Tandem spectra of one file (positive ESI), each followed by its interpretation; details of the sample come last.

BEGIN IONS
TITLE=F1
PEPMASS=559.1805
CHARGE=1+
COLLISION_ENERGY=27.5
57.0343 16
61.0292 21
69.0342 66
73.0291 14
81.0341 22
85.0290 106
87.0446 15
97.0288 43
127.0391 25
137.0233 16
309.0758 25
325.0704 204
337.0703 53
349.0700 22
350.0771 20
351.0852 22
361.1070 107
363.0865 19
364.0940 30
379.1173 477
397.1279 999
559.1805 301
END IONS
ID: C28H31O12+; most likely C28H30O12 as [M+H]+. No structure assigned. Class: Isoflavonoids.
Assigned peaks: m/z 69.0342 C4H5O+; m/z 85.0290 C4H5O2+; m/z 97.0288 C5H5O2+; m/z 325.0704 C18H13O6+; m/z 337.0703 C19H13O6+; m/z 361.1070 C22H17O5+; m/z 379.1173 C22H19O6+; m/z 397.1279 C22H21O7+; m/z 559.1805 C28H31O12+ precursor

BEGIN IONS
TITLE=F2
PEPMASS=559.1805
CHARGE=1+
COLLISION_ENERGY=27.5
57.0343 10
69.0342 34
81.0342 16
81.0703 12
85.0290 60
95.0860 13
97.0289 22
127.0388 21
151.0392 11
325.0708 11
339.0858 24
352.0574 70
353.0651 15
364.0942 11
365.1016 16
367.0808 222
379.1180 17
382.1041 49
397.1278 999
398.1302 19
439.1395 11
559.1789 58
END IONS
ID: C28H31O12+; most likely C28H30O12 as [M+H]+. No structure assigned.
Assigned peaks: m/z 85.0290 C4H5O2+; m/z 367.0808 C20H15O7+; m/z 397.1278 C22H21O7+; m/z 559.1789 C28H31O12+ precursor

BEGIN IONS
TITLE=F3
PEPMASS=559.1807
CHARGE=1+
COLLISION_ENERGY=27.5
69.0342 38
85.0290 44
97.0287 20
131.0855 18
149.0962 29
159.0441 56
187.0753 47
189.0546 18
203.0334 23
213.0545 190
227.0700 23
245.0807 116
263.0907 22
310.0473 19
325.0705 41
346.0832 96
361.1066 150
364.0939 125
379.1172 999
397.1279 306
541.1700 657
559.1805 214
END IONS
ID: C28H31O12+; most likely C28H30O12 as [M+H]+. No structure assigned. Class: Isoflavonoids.
Assigned peaks: m/z 85.0290 C4H5O2+; m/z 159.0441 C10H7O2+; m/z 187.0753 C12H11O2+; m/z 213.0545 C13H9O3+; m/z 245.0807 C14H13O4+; m/z 325.0705 C18H13O6+; m/z 361.1066 C22H17O5+; m/z 364.0939 C21H16O6+•; m/z 379.1172 C22H19O6+; m/z 397.1279 C22H21O7+; m/z 541.1700 C28H29O11+; m/z 559.1805 C28H31O12+ precursor

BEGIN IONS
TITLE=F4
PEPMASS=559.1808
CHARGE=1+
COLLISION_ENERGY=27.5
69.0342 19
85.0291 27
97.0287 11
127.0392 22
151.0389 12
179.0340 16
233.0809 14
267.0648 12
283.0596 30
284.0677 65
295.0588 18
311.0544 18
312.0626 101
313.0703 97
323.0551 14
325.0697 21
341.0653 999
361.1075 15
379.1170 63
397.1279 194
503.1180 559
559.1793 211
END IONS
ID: C28H31O12+; most likely C28H30O12 as [M+H]+. No structure assigned.
Assigned peaks: m/z 312.0626 C17H12O6+•; m/z 313.0703 C17H13O6+; m/z 341.0653 C18H13O7+; m/z 379.1170 C22H19O6+; m/z 397.1279 C22H21O7+; m/z 503.1180 C24H23O12+; m/z 559.1793 C28H31O12+ precursor

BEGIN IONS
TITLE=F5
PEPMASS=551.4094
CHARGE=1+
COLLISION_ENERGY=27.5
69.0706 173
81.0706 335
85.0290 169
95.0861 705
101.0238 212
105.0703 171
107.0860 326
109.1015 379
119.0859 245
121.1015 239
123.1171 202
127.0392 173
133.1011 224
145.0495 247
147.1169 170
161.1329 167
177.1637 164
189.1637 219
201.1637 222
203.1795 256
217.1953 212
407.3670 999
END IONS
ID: Formula only (level 4): ion C36H55O4+; adduct uncertain.
Assigned peaks: m/z 69.0706 C5H9+; m/z 81.0706 C6H9+; m/z 85.0290 C4H5O2+; m/z 95.0861 C7H11+; m/z 101.0238 C4H5O3+; m/z 105.0703 C8H9+; m/z 107.0860 C8H11+; m/z 109.1015 C8H13+; m/z 119.0859 C9H11+; m/z 121.1015 C9H13+; m/z 123.1171 C9H15+; m/z 127.0392 C6H7O3+; m/z 133.1011 C10H13+; m/z 145.0495 C6H9O4+; m/z 147.1169 C11H15+; m/z 161.1329 C12H17+; m/z 177.1637 C13H21+; m/z 189.1637 C14H21+; m/z 201.1637 C15H21+; m/z 203.1795 C15H23+; m/z 217.1953 C16H25+; m/z 407.3670 C30H47+

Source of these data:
Study organism: Ormosia hosiei
Mass spectrometer: Q Exactive
Title: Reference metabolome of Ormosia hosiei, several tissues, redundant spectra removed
